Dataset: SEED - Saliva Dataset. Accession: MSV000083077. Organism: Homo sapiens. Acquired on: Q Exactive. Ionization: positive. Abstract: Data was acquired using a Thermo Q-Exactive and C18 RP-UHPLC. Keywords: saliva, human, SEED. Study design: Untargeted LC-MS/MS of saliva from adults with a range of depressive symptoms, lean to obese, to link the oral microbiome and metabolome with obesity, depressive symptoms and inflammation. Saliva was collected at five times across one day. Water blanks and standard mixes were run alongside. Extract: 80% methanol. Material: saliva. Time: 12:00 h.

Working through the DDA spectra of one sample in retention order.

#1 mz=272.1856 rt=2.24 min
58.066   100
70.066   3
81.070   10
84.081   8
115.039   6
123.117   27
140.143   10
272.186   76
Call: Composition C14H26NO4+; not identified further. Likely class: Fatty Acyls. Confidence 1.00.
Peak formulas, by exact mass: m/z 58.066 C3H8N+; m/z 81.070 C6H9+; m/z 84.081 C5H10N+; m/z 115.039 C5H7O3+; m/z 123.117 C9H15+; m/z 140.143 C9H18N+; m/z 272.186 C14H26NO4+ precursor

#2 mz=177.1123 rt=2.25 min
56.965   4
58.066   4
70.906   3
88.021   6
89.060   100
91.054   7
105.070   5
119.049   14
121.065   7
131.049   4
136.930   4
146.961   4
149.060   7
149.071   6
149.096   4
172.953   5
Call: Composition C8H17O4+; not identified further. Confidence 1.00.
Peak formulas, by exact mass: m/z 89.060 C4H9O2+; m/z 91.054 C7H7+; m/z 105.070 C8H9+

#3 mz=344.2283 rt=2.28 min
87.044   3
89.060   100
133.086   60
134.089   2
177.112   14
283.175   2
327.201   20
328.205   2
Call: [M+NH4]+ of C14H30O8: heptaethylene glycol, OCCOCCOCCOCCOCCOCCOCCO. Likely class: Organooxygen compounds. Confidence 0.96.
Peak formulas, by exact mass: m/z 89.060 C4H9O2+ (piece *CCOCCO); m/z 133.086 C6H13O3+ (piece *CCOCCOCCO); m/z 177.112 C8H17O4+ (piece *CCOCCOCCOCCO); m/z 327.201 C14H31O8+
Structure candidates for C14H30O8 [M+NH4]+, most likely first: heptaethylene glycol, OCCOCCOCCOCCOCCOCCOCCO: 96%; something else: 4%

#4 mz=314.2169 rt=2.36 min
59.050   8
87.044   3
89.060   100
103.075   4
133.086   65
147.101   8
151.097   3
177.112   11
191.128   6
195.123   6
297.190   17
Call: Ion C13H32NO7+, likely [M+NH4]+ of C13H28O7; structure open. Likely class: Organooxygen compounds. Confidence 1.00.
Peak formulas, by exact mass: m/z 59.050 C3H7O+; m/z 89.060 C4H9O2+; m/z 133.086 C6H13O3+; m/z 147.101 C7H15O3+; m/z 195.123 C8H19O5+; m/z 297.190 C13H29O7+
Structure candidates for C13H28O7 [M+NH4]+, most likely first: hexaethylene glycol monomethyl ether, COCCOCCOCCOCCOCCOCCO: 30%; OCCCOCCOCCOCCOCCOCCO: 25%; CC(O)COCCOCCOCCOCCOCCO: 7%; something else: 38%

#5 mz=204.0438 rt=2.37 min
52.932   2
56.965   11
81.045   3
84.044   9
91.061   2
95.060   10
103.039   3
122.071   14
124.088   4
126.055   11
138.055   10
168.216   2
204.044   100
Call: Composition C6H10N3O3S+; not identified further. This ion alone may not settle the call. Confidence 0.96.
Peak formulas, by exact mass: m/z 81.045 C4H5N2+; m/z 84.044 C4H6NO+; m/z 95.060 C5H7N2+; m/z 103.039 C4H7O3+; m/z 122.071 C6H8N3+; m/z 124.088 C6H10N3+; m/z 126.055 C6H8NO2+; m/z 204.044 C6H10N3O3S+ precursor

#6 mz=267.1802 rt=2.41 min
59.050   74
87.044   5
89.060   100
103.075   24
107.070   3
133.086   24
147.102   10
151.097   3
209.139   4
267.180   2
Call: Composition C12H27O6+; not identified further. Likely class: Organooxygen compounds. Confidence 1.00.
Peak formulas, by exact mass: m/z 59.050 C3H7O+; m/z 87.044 C4H7O2+; m/z 89.060 C4H9O2+; m/z 103.075 C5H11O2+; m/z 133.086 C6H13O3+; m/z 147.102 C7H15O3+; m/z 209.139 C9H21O5+; m/z 267.180 C12H27O6+ precursor

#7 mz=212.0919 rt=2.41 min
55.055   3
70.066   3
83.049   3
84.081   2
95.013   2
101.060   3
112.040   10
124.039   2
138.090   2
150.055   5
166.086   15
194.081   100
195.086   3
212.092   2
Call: Ion C10H14NO4+, likely [M+H]+ of C10H13NO4; structure open. Confidence 0.97.
Peak formulas, by exact mass: m/z 112.040 C5H6NO2+; m/z 150.055 C8H8NO2+; m/z 166.086 C9H12NO2+; m/z 194.081 C10H12NO3+; m/z 212.092 C10H14NO4+ precursor
Structure candidates for C10H13NO4 [M+H]+, most likely first: 5-(3-methyl-2,5-dioxopyrrol-1-yl)pentanoic acid, CC1=CC(=O)N(CCCCC(=O)O)C1=O: 7%; 5-(3-hydroxy-2-oxo-1-pyridinyl)pentanoic acid, O=C(O)CCCCn1cccc(O)c1=O: 4%; something else: 89%

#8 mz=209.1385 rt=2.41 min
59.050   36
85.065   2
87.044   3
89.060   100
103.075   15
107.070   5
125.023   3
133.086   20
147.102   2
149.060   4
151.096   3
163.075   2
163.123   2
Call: Ion C9H21O5+, likely [M+H]+ of C9H20O5; structure open. Likely class: Organooxygen compounds. Confidence 0.99.
Peak formulas, by exact mass: m/z 59.050 C3H7O+; m/z 89.060 C4H9O2+; m/z 103.075 C5H11O2+; m/z 107.070 C4H11O3+; m/z 133.086 C6H13O3+
Structure candidates for C9H20O5 [M+H]+, most likely first: 2-[2-[2-(2-hydroxyethoxy)ethoxy]ethoxy]propan-1-ol, CC(CO)OCCOCCOCCO (in silico): 16%; COCCOCCOCCOCCO: 6%; something else: 78%

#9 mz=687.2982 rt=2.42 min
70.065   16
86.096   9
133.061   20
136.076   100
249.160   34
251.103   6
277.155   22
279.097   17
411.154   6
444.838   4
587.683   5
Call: Ion C32H43N6O11+, likely [M+H]+ of C32H42N6O11; structure open. Confidence 0.99.
Peak formulas, by exact mass: m/z 70.065 C4H8N+; m/z 86.096 C5H12N+; m/z 133.061 C4H9N2O3+; m/z 136.076 C8H10NO+; m/z 249.160 C14H21N2O2+; m/z 251.103 C12H15N2O4+; m/z 277.155 C15H21N2O3+; m/z 279.097 C13H15N2O5+
Structure candidates for C32H42N6O11 [M+H]+, most likely first: CC(C)CC(NC(=O)C(N)Cc1ccc(O)cc1)C(=O)NC(Cc1ccc(O)cc1)C(=O)NC(CC(=O)O)C(=O)NC(CC(N)=O)C(=O)O: 30%; CCC(C)C(NC(=O)C(N)Cc1ccc(O)cc1)C(=O)NC(Cc1ccc(O)cc1)C(=O)NC(CC(=O)O)C(=O)NC(CC(N)=O)C(=O)O (in silico): 5%; something else: 65%

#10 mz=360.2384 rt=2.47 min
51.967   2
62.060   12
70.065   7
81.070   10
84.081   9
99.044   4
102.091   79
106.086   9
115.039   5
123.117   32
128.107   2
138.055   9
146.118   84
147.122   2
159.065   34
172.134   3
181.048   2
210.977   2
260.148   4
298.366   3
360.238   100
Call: Ion C18H34NO6+, likely [M+H]+ of C18H33NO6; structure open. Confidence 0.98.
Peak formulas, by exact mass: m/z 62.060 C2H8NO+; m/z 70.065 C4H8N+; m/z 81.070 C6H9+; m/z 84.081 C5H10N+; m/z 99.044 C5H7O2+; m/z 102.091 C5H12NO+; m/z 106.086 C4H12NO2+; m/z 115.039 C5H7O3+; m/z 123.117 C9H15+; m/z 138.055 C7H8NO2+; m/z 146.118 C7H16NO2+; m/z 159.065 C7H11O4+; m/z 360.238 C18H34NO6+ precursor
Structure candidates for C18H33NO6 [M+H]+, most likely first: COC(=O)CCC(=O)OC1CC(C)(C)N(OCC(C)(C)O)C(C)(C)C1: 4%; CC(C)(O)CON1C(C)(C)CC(OC(=O)CCCC(=O)O)CC1(C)C: 3%; CC1(C)CC(O)CC(C)(C)N1CCOCCOC(=O)CCCC(=O)O (in silico): 3%; something else: 90%

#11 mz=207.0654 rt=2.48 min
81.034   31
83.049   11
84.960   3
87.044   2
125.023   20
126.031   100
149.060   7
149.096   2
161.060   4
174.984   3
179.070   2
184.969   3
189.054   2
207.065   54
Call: Composition C11H11O4+; not identified further. Confidence 0.95.
Peak formulas, by exact mass: m/z 81.034 C5H5O+; m/z 83.049 C5H7O+; m/z 125.023 C6H5O3+; m/z 126.031 C6H6O3+•; m/z 149.060 C9H9O2+; m/z 161.060 C10H9O2+; m/z 207.065 C11H11O4+ precursor

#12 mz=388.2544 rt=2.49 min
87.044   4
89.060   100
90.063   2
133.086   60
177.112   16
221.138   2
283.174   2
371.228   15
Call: [M+NH4]+ of C16H34O9: Octaethylene glycol, OCCOCCOCCOCCOCCOCCOCCOCCO. Likely class: Organooxygen compounds. Confidence 0.90.
Peak formulas, by exact mass: m/z 89.060 C4H9O2+ (piece *CCOCCO); m/z 133.086 C6H13O3+ (piece *CCOCCOCCO); m/z 177.112 C8H17O4+ (piece *CCOCCOCCOCCO); m/z 371.228 C16H35O9+
Structure candidates for C16H34O9 [M+NH4]+, most likely first: Octaethylene glycol, OCCOCCOCCOCCOCCOCCOCCOCCO: 90%; something else: 10%

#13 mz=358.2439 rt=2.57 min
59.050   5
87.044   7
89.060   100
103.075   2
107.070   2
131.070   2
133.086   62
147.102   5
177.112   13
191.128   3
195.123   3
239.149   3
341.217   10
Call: Ion C15H36NO8+, likely [M+NH4]+ of C15H32O8; structure open. Likely class: Organooxygen compounds. Confidence 1.00.
Peak formulas, by exact mass: m/z 59.050 C3H7O+; m/z 87.044 C4H7O2+; m/z 89.060 C4H9O2+; m/z 133.086 C6H13O3+; m/z 147.102 C7H15O3+; m/z 177.112 C8H17O4+; m/z 341.217 C15H33O8+
Structure candidates for C15H32O8 [M+NH4]+, most likely first: COCCOCCOCCOCCOCCOCCOCCO: 30%; OCCCOCCOCCOCCOCCOCCOCCO: 19%; CC(O)COCCOCCOCCOCCOCCOCCO: 17%; CC(CO)OCCOCCOCCOCCOCCOCCO (in silico): 3%; something else: 31%

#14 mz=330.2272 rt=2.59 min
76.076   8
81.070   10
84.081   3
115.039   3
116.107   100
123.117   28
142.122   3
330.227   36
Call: Ion C17H32NO5+, likely [M+H]+ of C17H31NO5; structure open. Likely class: Fatty Acyls. Confidence 0.97.
Peak formulas, by exact mass: m/z 76.076 C3H10NO+; m/z 81.070 C6H9+; m/z 116.107 C6H14NO+; m/z 123.117 C9H15+; m/z 330.227 C17H32NO5+ precursor
Structure candidates for C17H31NO5 [M+H]+, most likely first: COCCN1C(C)(C)CC(OC(=O)CCCC(=O)O)CC1(C)C (in silico): 9%; COCCN1C(C)(C)CC(OC(=O)CCC(=O)OC)CC1(C)C (in silico): 6%; something else: 85%

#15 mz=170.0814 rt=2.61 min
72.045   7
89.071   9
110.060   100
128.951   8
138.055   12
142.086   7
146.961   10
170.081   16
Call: Composition C8H12NO3+; not identified further. Confidence 1.00.
Peak formulas, by exact mass: m/z 72.045 C3H6NO+; m/z 110.060 C6H8NO+; m/z 138.055 C7H8NO2+; m/z 142.086 C7H12NO2+; m/z 170.081 C8H12NO3+ precursor

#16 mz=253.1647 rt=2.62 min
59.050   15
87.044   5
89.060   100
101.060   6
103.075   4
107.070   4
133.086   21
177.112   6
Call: Ion C11H25O6+, likely [M+H]+ of C11H24O6; structure open. Likely class: Organooxygen compounds. Confidence 0.98.
Peak formulas, by exact mass: m/z 59.050 C3H7O+; m/z 87.044 C4H7O2+; m/z 89.060 C4H9O2+; m/z 101.060 C5H9O2+; m/z 103.075 C5H11O2+; m/z 133.086 C6H13O3+; m/z 177.112 C8H17O4+
Structure candidates for C11H24O6 [M+H]+, most likely first: CC(CO)OCCOCCOCCOCCO (in silico): 11%; something else: 89%

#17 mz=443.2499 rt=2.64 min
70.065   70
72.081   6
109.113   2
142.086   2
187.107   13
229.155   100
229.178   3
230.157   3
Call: Ion C20H35N4O7+, likely [M+H]+ of C20H34N4O7; structure open. Confidence 1.00.
Peak formulas, by exact mass: m/z 70.065 C4H8N+; m/z 72.081 C4H10N+; m/z 187.107 C8H15N2O3+; m/z 229.155 C11H21N2O3+
Structure candidates for C20H34N4O7 [M+H]+, most likely first: CC(C)CC(NC(=O)C1CCCN1C(=O)C(NC(=O)C(N)CC(=O)O)C(C)C)C(=O)O (in silico): 7%; CCC(C)C(NC(=O)C1CCCN1C(=O)C(NC(=O)C(N)CC(=O)O)C(C)C)C(=O)O (in silico): 4%; something else: 89%

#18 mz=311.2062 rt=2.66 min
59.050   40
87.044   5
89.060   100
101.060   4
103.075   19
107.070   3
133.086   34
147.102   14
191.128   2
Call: Ion C14H31O7+, likely [M+H]+ of C14H30O7; structure open. Likely class: Organooxygen compounds. Confidence 0.99.
Peak formulas, by exact mass: m/z 59.050 C3H7O+; m/z 87.044 C4H7O2+; m/z 89.060 C4H9O2+; m/z 103.075 C5H11O2+; m/z 133.086 C6H13O3+; m/z 147.102 C7H15O3+
Structure candidates for C14H30O7 [M+H]+, most likely first: CC(O)COC(C)COCCOCCOCCOCCO (in silico): 8%; CC(CO)OCC(C)OCCOCCOCCOCCO (in silico): 7%; CC(O)COCCOCCOCCOCCOCC(C)O (in silico): 3%; something else: 82%
